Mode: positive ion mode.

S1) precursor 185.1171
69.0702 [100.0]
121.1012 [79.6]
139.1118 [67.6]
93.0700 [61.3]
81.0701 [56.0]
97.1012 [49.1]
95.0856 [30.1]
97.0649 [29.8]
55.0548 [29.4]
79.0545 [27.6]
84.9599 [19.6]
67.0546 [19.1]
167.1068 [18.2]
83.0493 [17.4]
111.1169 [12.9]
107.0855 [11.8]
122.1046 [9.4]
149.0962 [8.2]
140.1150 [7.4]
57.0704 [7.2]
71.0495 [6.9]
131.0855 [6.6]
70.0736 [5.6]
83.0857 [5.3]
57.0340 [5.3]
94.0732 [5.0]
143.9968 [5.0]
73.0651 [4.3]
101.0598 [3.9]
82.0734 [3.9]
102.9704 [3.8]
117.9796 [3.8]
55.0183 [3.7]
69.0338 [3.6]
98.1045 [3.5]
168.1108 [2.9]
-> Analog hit: 10-Methoxy-10-oxodecanoic acid | COC(=O)CCCCCCCCC(=O)O | [M+H-H2O]+ | delta -14.0157 | -CH2. That gives C10H17O3+. Treat the relationship as a lead only. Retention 3.2 min.
Peak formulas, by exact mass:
55.0183 C3H3O+
55.0548 C4H7+
57.0340 C3H5O+
57.0704 C4H9+
67.0546 C5H7+
69.0338 C4H5O+
69.0702 C5H9+
71.0495 C4H7O+
73.0651 C4H9O+
79.0545 C6H7+
81.0701 C6H9+
83.0493 C5H7O+
83.0857 C6H11+
93.0700 C7H9+
95.0856 C7H11+
97.0649 C6H9O+
97.1012 C7H13+
107.0855 C8H11+
111.1169 C8H15+
121.1012 C9H13+
131.0855 C10H11+
139.1118 C9H15O+
149.0962 C10H13O+

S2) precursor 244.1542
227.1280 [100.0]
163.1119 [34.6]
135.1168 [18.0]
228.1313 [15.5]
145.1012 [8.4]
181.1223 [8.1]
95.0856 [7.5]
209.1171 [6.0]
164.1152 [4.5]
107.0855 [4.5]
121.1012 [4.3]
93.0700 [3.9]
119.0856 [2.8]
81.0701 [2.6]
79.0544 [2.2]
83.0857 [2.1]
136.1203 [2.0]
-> The ion is C12H22NO4+. Estimated probability 1.00. Retention 3.4 min.
Peak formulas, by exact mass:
95.0856 C7H11+
107.0855 C8H11+
121.1012 C9H13+
135.1168 C10H15+
145.1012 C11H13+
163.1119 C11H15O+
181.1223 C11H17O2+
209.1171 C12H17O3+
227.1280 C12H19O4+

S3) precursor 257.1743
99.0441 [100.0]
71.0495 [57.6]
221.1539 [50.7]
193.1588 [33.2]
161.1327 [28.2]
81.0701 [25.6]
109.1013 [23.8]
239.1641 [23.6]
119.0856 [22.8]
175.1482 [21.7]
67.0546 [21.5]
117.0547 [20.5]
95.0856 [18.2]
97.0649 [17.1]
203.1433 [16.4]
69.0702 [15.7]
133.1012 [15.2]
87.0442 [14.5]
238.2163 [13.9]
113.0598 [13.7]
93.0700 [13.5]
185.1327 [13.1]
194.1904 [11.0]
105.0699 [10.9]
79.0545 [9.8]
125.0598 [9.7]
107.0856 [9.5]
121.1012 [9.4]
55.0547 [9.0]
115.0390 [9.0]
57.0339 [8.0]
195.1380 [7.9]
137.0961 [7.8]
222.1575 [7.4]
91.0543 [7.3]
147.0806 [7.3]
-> The ion is C14H25O4+. Estimated probability 0.99. Retention 3.3 min.
Peak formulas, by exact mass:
55.0547 C4H7+
57.0339 C3H5O+
67.0546 C5H7+
69.0702 C5H9+
71.0495 C4H7O+
79.0545 C6H7+
81.0701 C6H9+
87.0442 C4H7O2+
91.0543 C7H7+
93.0700 C7H9+
95.0856 C7H11+
97.0649 C6H9O+
99.0441 C5H7O2+
105.0699 C8H9+
107.0856 C8H11+
109.1013 C8H13+
113.0598 C6H9O2+
115.0390 C5H7O3+
117.0547 C5H9O3+
119.0856 C9H11+
121.1012 C9H13+
125.0598 C7H9O2+
133.1012 C10H13+
137.0961 C9H13O+
161.1327 C12H17+
175.1482 C13H19+
185.1327 C14H17+
193.1588 C13H21O+
195.1380 C12H19O2+
203.1433 C14H19O+
221.1539 C14H21O2+
239.1641 C14H23O3+

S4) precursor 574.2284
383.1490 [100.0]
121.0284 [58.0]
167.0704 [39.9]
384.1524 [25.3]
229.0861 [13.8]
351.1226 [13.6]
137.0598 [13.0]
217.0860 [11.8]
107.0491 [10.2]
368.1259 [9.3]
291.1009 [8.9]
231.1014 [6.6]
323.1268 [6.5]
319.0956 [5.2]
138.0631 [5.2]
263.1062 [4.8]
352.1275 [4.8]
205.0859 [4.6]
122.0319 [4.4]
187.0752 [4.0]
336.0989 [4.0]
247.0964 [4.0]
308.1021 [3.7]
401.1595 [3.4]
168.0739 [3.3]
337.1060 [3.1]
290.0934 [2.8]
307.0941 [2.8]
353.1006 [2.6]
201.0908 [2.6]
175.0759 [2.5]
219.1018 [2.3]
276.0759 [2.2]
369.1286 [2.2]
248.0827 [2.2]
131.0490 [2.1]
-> Ion C29H36NO11+, likely [M+NH4]+ of C29H32O11; structure open. Estimated probability 0.99. Retention 3.3 min.
Ranked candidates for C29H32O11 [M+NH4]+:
SP(8-8)S, COc1cc(C(O)C2COC(c3cc(OC)c(O)c(OC)c3)C2COC(=O)c2ccc(O)cc2)cc(OC)c1O 0.25
none of these 0.75
Peak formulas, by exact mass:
107.0491 C7H7O+
121.0284 C7H5O2+
137.0598 C8H9O2+
167.0704 C9H11O3+
187.0752 C12H11O2+
205.0859 C12H13O3+
217.0860 C13H13O3+
229.0861 C14H13O3+
231.1014 C14H15O3+
263.1062 C18H15O2+
291.1009 C19H15O3+
319.0956 C20H15O4+
323.1268 C20H19O4+
351.1226 C21H19O5+
383.1490 C22H23O6+

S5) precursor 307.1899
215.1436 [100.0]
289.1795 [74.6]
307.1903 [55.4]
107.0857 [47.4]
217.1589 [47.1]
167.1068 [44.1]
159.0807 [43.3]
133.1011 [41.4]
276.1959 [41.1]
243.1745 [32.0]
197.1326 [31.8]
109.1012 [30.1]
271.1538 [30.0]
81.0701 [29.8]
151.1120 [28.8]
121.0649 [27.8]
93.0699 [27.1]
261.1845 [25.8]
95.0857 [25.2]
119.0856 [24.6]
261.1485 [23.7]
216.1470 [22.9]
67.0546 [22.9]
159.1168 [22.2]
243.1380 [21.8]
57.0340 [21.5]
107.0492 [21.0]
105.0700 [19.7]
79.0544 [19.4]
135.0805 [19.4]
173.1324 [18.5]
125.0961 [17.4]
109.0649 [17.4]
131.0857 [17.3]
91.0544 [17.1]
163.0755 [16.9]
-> The ion is C18H27O4+. Estimated probability 1.00. Retention 3.2 min.
Peak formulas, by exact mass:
57.0340 C3H5O+
67.0546 C5H7+
79.0544 C6H7+
81.0701 C6H9+
91.0544 C7H7+
93.0699 C7H9+
95.0857 C7H11+
105.0700 C8H9+
107.0492 C7H7O+
107.0857 C8H11+
109.0649 C7H9O+
109.1012 C8H13+
119.0856 C9H11+
121.0649 C8H9O+
125.0961 C8H13O+
131.0857 C10H11+
133.1011 C10H13+
135.0805 C9H11O+
151.1120 C10H15O+
159.0807 C11H11O+
159.1168 C12H15+
163.0755 C10H11O2+
167.1068 C10H15O2+
173.1324 C13H17+
197.1326 C15H17+
215.1436 C15H19O+
217.1589 C15H21O+
243.1380 C16H19O2+
243.1745 C17H23O+
261.1485 C16H21O3+
261.1845 C17H25O2+
289.1795 C18H25O3+
307.1903 C18H27O4+ precursor

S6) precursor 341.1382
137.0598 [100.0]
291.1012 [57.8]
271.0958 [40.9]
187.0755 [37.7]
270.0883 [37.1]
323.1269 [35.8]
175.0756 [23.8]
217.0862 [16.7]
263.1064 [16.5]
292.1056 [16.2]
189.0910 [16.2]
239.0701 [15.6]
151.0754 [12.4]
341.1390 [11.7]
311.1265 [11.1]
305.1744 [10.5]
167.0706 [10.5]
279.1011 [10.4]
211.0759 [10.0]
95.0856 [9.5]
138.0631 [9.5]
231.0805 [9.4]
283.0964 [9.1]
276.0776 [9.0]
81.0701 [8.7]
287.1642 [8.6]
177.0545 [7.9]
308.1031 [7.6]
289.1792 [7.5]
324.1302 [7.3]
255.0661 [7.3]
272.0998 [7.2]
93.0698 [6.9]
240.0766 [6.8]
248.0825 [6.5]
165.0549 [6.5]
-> The ion is C20H21O5+. Estimated probability 1.00. Retention 3.4 min.
Peak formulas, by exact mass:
81.0701 C6H9+
93.0698 C7H9+
95.0856 C7H11+
137.0598 C8H9O2+
151.0754 C9H11O2+
165.0549 C9H9O3+
167.0706 C9H11O3+
175.0756 C11H11O2+
177.0545 C10H9O3+
187.0755 C12H11O2+
189.0910 C12H13O2+
211.0759 C14H11O2+
217.0862 C13H13O3+
231.0805 C17H11O+
239.0701 C15H11O3+
255.0661 C15H11O4+
263.1064 C18H15O2+
270.0883 C16H14O4+•
271.0958 C16H15O4+
279.1011 C18H15O3+
283.0964 C17H15O4+
291.1012 C19H15O3+
311.1265 C19H19O4+
323.1269 C20H19O4+
341.1390 C20H21O5+ precursor

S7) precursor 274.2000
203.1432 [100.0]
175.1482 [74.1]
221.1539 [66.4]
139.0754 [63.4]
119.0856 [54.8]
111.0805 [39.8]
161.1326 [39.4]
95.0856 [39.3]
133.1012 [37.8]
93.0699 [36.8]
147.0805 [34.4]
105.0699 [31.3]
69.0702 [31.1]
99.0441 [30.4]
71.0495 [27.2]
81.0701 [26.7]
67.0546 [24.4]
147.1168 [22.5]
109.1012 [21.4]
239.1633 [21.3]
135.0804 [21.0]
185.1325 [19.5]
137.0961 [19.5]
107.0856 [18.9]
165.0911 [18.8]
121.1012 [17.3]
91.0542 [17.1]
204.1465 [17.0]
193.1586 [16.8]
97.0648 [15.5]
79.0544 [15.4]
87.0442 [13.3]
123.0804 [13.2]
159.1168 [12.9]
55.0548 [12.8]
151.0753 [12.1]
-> Ion C14H28NO4+, likely [M+NH4]+ of C14H24O4; structure open. Estimated probability 0.98. Retention 3.3 min.
Peak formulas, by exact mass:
55.0548 C4H7+
67.0546 C5H7+
69.0702 C5H9+
71.0495 C4H7O+
79.0544 C6H7+
81.0701 C6H9+
87.0442 C4H7O2+
91.0542 C7H7+
93.0699 C7H9+
95.0856 C7H11+
97.0648 C6H9O+
99.0441 C5H7O2+
105.0699 C8H9+
107.0856 C8H11+
109.1012 C8H13+
111.0805 C7H11O+
119.0856 C9H11+
121.1012 C9H13+
123.0804 C8H11O+
133.1012 C10H13+
135.0804 C9H11O+
137.0961 C9H13O+
139.0754 C8H11O2+
147.0805 C10H11O+
147.1168 C11H15+
159.1168 C12H15+
161.1326 C12H17+
175.1482 C13H19+
185.1325 C14H17+
193.1586 C13H21O+
203.1432 C14H19O+
221.1539 C14H21O2+
239.1633 C14H23O3+

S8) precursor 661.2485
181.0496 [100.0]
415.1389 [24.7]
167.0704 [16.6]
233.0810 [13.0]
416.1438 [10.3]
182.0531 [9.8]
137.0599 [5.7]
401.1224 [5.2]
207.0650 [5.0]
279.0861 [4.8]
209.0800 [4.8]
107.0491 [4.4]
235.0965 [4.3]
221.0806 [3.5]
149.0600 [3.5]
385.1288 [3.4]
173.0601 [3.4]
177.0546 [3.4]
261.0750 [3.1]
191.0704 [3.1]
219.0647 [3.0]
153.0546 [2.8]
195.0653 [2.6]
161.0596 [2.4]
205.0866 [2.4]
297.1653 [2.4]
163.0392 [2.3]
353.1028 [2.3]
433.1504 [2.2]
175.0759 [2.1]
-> Ion C33H41O14+, likely [M+H]+ of C33H40O14; structure open. Likely class: Furanoid lignans. Estimated probability 0.99. Retention 3.2 min.
Peak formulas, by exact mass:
107.0491 C7H7O+
137.0599 C8H9O2+
167.0704 C9H11O3+
181.0496 C9H9O4+
207.0650 C11H11O4+
209.0800 C11H13O4+
233.0810 C13H13O4+
235.0965 C13H15O4+
279.0861 C14H15O6+
401.1224 C21H21O8+
415.1389 C22H23O8+

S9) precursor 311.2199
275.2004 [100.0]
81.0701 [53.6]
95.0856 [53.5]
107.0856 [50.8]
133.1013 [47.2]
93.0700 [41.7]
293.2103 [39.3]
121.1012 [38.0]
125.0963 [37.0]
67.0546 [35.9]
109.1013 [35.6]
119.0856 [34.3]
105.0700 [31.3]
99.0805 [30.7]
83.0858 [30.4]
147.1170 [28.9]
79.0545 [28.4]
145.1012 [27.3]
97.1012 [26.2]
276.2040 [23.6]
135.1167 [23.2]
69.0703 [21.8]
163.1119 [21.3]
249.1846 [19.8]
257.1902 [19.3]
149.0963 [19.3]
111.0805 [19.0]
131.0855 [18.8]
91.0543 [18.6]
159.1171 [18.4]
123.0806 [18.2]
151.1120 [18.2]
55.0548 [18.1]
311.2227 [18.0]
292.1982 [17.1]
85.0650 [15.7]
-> The ion is C18H31O4+. Likely class: Fatty Acyls. Estimated probability 1.00. Retention 3.4 min.
Peak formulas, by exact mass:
55.0548 C4H7+
67.0546 C5H7+
69.0703 C5H9+
79.0545 C6H7+
81.0701 C6H9+
83.0858 C6H11+
85.0650 C5H9O+
91.0543 C7H7+
93.0700 C7H9+
95.0856 C7H11+
97.1012 C7H13+
99.0805 C6H11O+
105.0700 C8H9+
107.0856 C8H11+
109.1013 C8H13+
111.0805 C7H11O+
119.0856 C9H11+
121.1012 C9H13+
123.0806 C8H11O+
125.0963 C8H13O+
131.0855 C10H11+
133.1013 C10H13+
135.1167 C10H15+
145.1012 C11H13+
147.1170 C11H15+
149.0963 C10H13O+
151.1120 C10H15O+
159.1171 C12H15+
163.1119 C11H15O+
249.1846 C16H25O2+
257.1902 C18H25O+
275.2004 C18H27O2+
293.2103 C18H29O3+
311.2227 C18H31O4+ precursor

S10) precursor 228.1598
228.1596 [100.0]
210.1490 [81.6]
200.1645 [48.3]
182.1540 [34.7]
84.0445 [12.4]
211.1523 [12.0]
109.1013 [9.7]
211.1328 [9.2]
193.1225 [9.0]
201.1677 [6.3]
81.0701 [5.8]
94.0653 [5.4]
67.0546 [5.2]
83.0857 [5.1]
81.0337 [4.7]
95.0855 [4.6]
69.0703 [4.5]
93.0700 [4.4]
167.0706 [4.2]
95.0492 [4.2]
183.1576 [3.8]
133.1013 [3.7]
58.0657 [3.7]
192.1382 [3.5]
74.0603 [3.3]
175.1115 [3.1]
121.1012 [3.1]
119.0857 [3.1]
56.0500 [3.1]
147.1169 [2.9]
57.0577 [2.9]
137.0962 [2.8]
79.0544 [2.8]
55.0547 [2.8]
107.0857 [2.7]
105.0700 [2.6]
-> Ion C12H22NO3+, likely [M+H]+ of C12H21NO3; structure open. Estimated probability 0.85. Retention 3.1 min.
Ranked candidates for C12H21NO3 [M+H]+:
C8-homoserine lactone, CCCCCCCC(=O)NC1CCOC1=O 0.17
none of these 0.83
Peak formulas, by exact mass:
58.0657 C3H8N+
67.0546 C5H7+
69.0703 C5H9+
81.0337 C5H5O+
81.0701 C6H9+
83.0857 C6H11+
84.0445 C4H6NO+
93.0700 C7H9+
94.0653 C6H8N+
95.0492 C6H7O+
95.0855 C7H11+
109.1013 C8H13+
133.1013 C10H13+
182.1540 C11H20NO+
192.1382 C12H18NO+
193.1225 C12H17O2+
200.1645 C11H22NO2+
210.1490 C12H20NO2+
211.1328 C12H19O3+
228.1596 C12H22NO3+ precursor

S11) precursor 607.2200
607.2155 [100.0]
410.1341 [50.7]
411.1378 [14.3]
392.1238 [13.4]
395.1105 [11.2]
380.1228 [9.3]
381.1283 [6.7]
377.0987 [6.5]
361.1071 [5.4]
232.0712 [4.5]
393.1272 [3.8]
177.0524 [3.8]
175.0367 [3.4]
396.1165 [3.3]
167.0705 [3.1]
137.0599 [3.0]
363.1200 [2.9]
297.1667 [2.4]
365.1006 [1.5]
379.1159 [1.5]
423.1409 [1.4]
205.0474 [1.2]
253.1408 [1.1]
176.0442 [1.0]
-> Ion C31H36NaO11+, likely [M+Na]+ of C31H36O11; structure open. Likely class: 2-arylbenzofuran flavonoids. Estimated probability 0.95. Retention 3.2 min.
Ranked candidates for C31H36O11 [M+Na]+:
buddlenol B, COc1cc(C(O)C(CO)Oc2c(OC)cc(C3Oc4c(OC)cc(C=CCO)cc4C3CO)cc2OC)ccc1O 0.47
none of these 0.53
Peak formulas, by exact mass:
137.0599 C8H9O2+
167.0705 C9H11O3+
175.0367 C8H8NaO3+
177.0524 C8H10NaO3+
297.1667 C14H26NaO5+
363.1200 C20H20NaO5+
377.0987 C20H18NaO6+
380.1228 C20H21NaO6+•
607.2155 C31H36NaO11+ precursor

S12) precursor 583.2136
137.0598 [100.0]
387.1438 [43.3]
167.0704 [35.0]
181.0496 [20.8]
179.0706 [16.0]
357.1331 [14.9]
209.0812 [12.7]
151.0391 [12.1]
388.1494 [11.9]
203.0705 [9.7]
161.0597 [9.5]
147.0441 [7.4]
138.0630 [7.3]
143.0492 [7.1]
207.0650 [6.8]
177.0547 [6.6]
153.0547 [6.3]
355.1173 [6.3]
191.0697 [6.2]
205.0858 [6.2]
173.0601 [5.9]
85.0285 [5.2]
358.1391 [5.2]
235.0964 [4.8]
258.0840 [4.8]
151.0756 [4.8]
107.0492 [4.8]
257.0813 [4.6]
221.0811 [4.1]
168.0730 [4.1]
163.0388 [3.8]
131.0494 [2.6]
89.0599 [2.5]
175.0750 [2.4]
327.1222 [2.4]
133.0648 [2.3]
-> The ion is C31H35O11+. Likely class: Furanoid lignans. Estimated probability 0.97. Retention 3.1 min.
Peak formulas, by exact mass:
85.0285 C4H5O2+
107.0492 C7H7O+
137.0598 C8H9O2+
143.0492 C10H7O+
147.0441 C9H7O2+
151.0391 C8H7O3+
151.0756 C9H11O2+
153.0547 C8H9O3+
161.0597 C10H9O2+
167.0704 C9H11O3+
173.0601 C11H9O2+
177.0547 C10H9O3+
179.0706 C10H11O3+
181.0496 C9H9O4+
191.0697 C11H11O3+
203.0705 C12H11O3+
205.0858 C12H13O3+
207.0650 C11H11O4+
209.0812 C11H13O4+
221.0811 C12H13O4+
235.0964 C13H15O4+
257.0813 C15H13O4+
355.1173 C20H19O6+
357.1331 C20H21O6+
387.1438 C21H23O7+

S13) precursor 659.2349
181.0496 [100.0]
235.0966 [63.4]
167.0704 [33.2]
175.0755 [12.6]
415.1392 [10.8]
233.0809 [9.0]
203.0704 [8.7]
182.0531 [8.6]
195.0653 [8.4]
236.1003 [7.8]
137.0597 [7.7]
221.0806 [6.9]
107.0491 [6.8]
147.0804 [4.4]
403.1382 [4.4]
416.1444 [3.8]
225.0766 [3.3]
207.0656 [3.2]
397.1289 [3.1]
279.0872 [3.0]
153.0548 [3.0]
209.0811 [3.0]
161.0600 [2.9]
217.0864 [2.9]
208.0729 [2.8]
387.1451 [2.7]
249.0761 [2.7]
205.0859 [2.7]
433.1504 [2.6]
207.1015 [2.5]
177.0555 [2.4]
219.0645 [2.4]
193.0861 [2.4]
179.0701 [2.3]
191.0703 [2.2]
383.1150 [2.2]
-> Ion C33H39O14+, likely [M+H]+ of C33H38O14; structure open. Likely class: Furanoid lignans. Estimated probability 0.96. Retention 3.3 min.
Peak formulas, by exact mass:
107.0491 C7H7O+
137.0597 C8H9O2+
147.0804 C10H11O+
167.0704 C9H11O3+
175.0755 C11H11O2+
181.0496 C9H9O4+
195.0653 C10H11O4+
203.0704 C12H11O3+
221.0806 C12H13O4+
233.0809 C13H13O4+
235.0966 C13H15O4+
403.1382 C21H23O8+
415.1392 C22H23O8+

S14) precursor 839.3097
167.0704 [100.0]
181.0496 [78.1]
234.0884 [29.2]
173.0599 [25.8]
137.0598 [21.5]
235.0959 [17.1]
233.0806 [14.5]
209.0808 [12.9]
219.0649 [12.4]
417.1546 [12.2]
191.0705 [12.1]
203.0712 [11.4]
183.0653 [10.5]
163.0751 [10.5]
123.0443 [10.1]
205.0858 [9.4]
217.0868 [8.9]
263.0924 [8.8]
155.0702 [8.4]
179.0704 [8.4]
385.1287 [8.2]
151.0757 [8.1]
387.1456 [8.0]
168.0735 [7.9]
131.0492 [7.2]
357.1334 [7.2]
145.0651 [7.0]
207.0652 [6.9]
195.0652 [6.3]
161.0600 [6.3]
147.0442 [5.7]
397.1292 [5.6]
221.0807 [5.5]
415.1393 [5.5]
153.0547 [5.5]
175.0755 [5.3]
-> The ion is C43H51O17+. Estimated probability 0.93. Retention 3.4 min.
Peak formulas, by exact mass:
123.0443 C7H7O2+
131.0492 C9H7O+
137.0598 C8H9O2+
145.0651 C10H9O+
147.0442 C9H7O2+
151.0757 C9H11O2+
153.0547 C8H9O3+
155.0702 C8H11O3+
161.0600 C10H9O2+
163.0751 C10H11O2+
167.0704 C9H11O3+
173.0599 C11H9O2+
175.0755 C11H11O2+
179.0704 C10H11O3+
181.0496 C9H9O4+
183.0653 C9H11O4+
191.0705 C11H11O3+
195.0652 C10H11O4+
203.0712 C12H11O3+
205.0858 C12H13O3+
207.0652 C11H11O4+
209.0808 C11H13O4+
217.0868 C13H13O3+
219.0649 C12H11O4+
221.0807 C12H13O4+
233.0806 C13H13O4+
234.0884 C13H14O4+•
235.0959 C13H15O4+
263.0924 C14H15O5+
357.1334 C20H21O6+
385.1287 C21H21O7+
387.1456 C21H23O7+
397.1292 C22H21O7+
415.1393 C22H23O8+
417.1546 C22H25O8+

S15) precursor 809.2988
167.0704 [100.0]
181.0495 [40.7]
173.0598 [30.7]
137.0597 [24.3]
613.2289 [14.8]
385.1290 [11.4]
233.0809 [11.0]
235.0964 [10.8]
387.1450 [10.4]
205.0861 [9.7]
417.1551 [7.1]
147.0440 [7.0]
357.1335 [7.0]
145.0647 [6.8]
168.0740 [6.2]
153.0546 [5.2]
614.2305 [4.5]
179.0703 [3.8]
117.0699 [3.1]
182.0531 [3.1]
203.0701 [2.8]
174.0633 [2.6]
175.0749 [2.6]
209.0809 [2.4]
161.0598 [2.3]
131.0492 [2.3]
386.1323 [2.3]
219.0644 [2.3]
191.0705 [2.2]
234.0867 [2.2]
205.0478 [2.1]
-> Ion C42H49O16+, likely [M+H]+ of C42H48O16; structure open. Estimated probability 0.94. Retention 3.3 min.
Peak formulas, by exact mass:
137.0597 C8H9O2+
145.0647 C10H9O+
147.0440 C9H7O2+
153.0546 C8H9O3+
167.0704 C9H11O3+
173.0598 C11H9O2+
181.0495 C9H9O4+
205.0861 C12H13O3+
233.0809 C13H13O4+
235.0964 C13H15O4+
357.1335 C20H21O6+
385.1290 C21H21O7+
387.1450 C21H23O7+
417.1551 C22H25O8+
613.2289 C32H37O12+

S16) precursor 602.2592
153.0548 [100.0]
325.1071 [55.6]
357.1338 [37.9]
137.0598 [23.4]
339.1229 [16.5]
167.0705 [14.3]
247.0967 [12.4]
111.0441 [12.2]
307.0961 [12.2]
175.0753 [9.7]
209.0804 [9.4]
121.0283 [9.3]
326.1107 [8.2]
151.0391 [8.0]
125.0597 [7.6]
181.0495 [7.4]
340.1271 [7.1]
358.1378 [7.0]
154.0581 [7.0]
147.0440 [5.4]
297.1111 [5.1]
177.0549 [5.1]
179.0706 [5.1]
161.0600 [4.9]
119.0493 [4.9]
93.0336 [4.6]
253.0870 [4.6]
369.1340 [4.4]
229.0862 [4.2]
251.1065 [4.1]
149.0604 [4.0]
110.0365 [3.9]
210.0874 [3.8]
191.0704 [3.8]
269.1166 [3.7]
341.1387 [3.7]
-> Ion C31H40NO11+, likely [M+NH4]+ of C31H36O11; structure open. Estimated probability 0.99. Retention 3.2 min.
Ranked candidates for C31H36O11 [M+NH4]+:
buddlenol B, COc1cc(C(O)C(CO)Oc2c(OC)cc(C3Oc4c(OC)cc(C=CCO)cc4C3CO)cc2OC)ccc1O 0.19
COC1=CC2(C=C(OC)C1=O)C(CO)C(c1ccc(O)c(OC)c1)OC2C(CO)Oc1ccc(C=CCO)cc1OC 0.04
Hedyotol C, COc1cc(C(O)C(CO)Oc2c(OC)cc(C3OCC4C(c5ccc(O)c(OC)c5)OCC34)cc2OC)ccc1O 0.04
none of these 0.73
Peak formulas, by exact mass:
93.0336 C6H5O+
111.0441 C6H7O2+
119.0493 C8H7O+
121.0283 C7H5O2+
125.0597 C7H9O2+
137.0598 C8H9O2+
147.0440 C9H7O2+
149.0604 C9H9O2+
151.0391 C8H7O3+
153.0548 C8H9O3+
161.0600 C10H9O2+
167.0705 C9H11O3+
175.0753 C11H11O2+
177.0549 C10H9O3+
179.0706 C10H11O3+
181.0495 C9H9O4+
209.0804 C11H13O4+
229.0862 C14H13O3+
247.0967 C14H15O4+
251.1065 C17H15O2+
253.0870 C16H13O3+
297.1111 C18H17O4+
307.0961 C19H15O4+
325.1071 C19H17O5+
339.1229 C20H19O5+
357.1338 C20H21O6+
369.1340 C21H21O6+

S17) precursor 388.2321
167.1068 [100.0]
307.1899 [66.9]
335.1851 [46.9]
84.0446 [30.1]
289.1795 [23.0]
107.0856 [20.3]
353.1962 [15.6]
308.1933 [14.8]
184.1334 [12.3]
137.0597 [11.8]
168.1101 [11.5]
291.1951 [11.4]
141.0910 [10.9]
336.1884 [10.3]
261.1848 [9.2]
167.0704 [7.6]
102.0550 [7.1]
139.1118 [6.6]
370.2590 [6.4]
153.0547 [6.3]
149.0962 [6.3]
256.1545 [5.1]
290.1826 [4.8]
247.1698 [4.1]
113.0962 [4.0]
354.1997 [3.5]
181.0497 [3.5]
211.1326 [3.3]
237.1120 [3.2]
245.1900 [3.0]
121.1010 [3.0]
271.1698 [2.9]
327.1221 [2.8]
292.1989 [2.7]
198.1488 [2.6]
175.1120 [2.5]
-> The ion is C19H34NO7+. Estimated probability 0.98. Retention 3.2 min.
Peak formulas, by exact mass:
107.0856 C8H11+
137.0597 C8H9O2+
139.1118 C9H15O+
141.0910 C8H13O2+
149.0962 C10H13O+
153.0547 C8H9O3+
167.0704 C9H11O3+
167.1068 C10H15O2+
184.1334 C10H18NO2+
247.1698 C16H23O2+
256.1545 C13H22NO4+
261.1848 C17H25O2+
289.1795 C18H25O3+
291.1951 C18H27O3+
307.1899 C18H27O4+
335.1851 C19H27O5+
353.1962 C19H29O6+

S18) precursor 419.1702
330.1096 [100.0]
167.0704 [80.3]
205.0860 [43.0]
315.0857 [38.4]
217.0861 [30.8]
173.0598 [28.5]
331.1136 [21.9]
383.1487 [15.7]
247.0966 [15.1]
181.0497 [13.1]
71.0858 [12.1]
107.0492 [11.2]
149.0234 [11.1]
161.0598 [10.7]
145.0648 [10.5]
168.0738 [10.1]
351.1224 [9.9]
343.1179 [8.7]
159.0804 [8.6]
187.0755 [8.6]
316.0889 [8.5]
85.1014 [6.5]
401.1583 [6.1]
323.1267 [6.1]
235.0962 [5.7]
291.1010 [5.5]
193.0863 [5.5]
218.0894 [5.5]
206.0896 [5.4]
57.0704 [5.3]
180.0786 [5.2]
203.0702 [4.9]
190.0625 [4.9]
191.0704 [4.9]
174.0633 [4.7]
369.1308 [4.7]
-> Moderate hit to syringaresinol, COc1cc(C2OCC3C(c4cc(OC)c(O)c(OC)c4)OCC23)cc(OC)c1O; C22H26O8 as [M+H]+. The formula is firmer than the structure. (Lignans, neolignans and related compounds > Furanoid lignans). Retention 3.3 min.
Peak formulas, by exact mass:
107.0492 C7H7O+
145.0648 C10H9O+
149.0234 C8H5O3+
167.0704 C9H11O3+
173.0598 C11H9O2+
181.0497 C9H9O4+
187.0755 C12H11O2+
203.0702 C12H11O3+
205.0860 C12H13O3+
217.0861 C13H13O3+
235.0962 C13H15O4+
247.0966 C14H15O4+
291.1010 C19H15O3+
315.0857 C17H15O6+
330.1096 C18H18O6+•
343.1179 C19H19O6+
351.1224 C21H19O5+

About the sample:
Acquired on: Q Exactive
Study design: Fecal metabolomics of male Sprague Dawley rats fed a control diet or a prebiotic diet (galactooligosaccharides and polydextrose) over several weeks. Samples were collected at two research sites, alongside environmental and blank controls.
Run type: medium control
Material: bedding
Study: ONR RatStudy
Tags: Sleep Deprivation
